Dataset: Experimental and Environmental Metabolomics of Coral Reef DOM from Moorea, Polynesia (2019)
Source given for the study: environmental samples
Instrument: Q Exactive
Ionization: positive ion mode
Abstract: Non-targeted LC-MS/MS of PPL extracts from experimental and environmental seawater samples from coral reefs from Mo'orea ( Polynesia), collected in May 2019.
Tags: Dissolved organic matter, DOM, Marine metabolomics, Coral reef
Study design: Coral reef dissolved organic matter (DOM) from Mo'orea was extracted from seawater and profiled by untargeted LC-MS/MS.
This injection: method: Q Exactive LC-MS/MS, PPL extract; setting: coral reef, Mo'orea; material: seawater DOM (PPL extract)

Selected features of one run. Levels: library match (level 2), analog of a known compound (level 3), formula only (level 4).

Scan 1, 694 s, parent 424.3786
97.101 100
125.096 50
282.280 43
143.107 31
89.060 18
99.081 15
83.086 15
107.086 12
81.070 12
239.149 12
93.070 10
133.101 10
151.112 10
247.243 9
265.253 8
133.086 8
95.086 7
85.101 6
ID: Likely formula C26H49NO3 ([M+H]+, ion C26H50NO3+). Confidence 0.79.
Annotated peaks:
  81.070 = C6H9+
  83.086 = C6H11+
  85.101 = C6H13+
  93.070 = C7H9+
  95.086 = C7H11+
  97.101 = C7H13+
  99.081 = C6H11O+
  107.086 = C8H11+
  125.096 = C8H13O+
  143.107 = C8H15O2+
  151.112 = C10H15O+
  247.243 = C18H31+
  265.253 = C18H33O+
  282.280 = C18H36NO+

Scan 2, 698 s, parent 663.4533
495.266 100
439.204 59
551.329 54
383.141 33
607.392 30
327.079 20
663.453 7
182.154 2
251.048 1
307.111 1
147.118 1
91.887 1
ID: Tris(2,4-di-tert-butylphenyl)phosphate, C42H63O4P, [M+H]+, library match (level 2). SMILES P(=O)(Oc1ccc(C(C)(C)C)cc1C(C)(C)C)(Oc1ccc(C(C)(C)C)cc1C(C)(C)C)Oc1ccc(C(C)(C)C)cc1C(C)(C)C.
Annotated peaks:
  383.141 = C22H24O4P+
  439.204 = C26H32O4P+
  495.266 = C30H40O4P+
  551.329 = C34H48O4P+
  607.392 = C38H56O4P+
  663.453 = C42H64O4P+ (precursor)

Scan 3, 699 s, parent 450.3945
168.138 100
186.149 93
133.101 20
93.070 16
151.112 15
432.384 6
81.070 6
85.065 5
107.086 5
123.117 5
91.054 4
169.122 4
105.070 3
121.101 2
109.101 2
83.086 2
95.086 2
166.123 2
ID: Composition C28H52NO3+; not identified further. Confidence 0.99.
Annotated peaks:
  81.070 = C6H9+
  85.065 = C5H9O+
  93.070 = C7H9+
  107.086 = C8H11+
  123.117 = C9H15+
  151.112 = C10H15O+
  168.138 = C10H18NO+
  186.149 = C10H20NO2+
  432.384 = C28H50NO2+
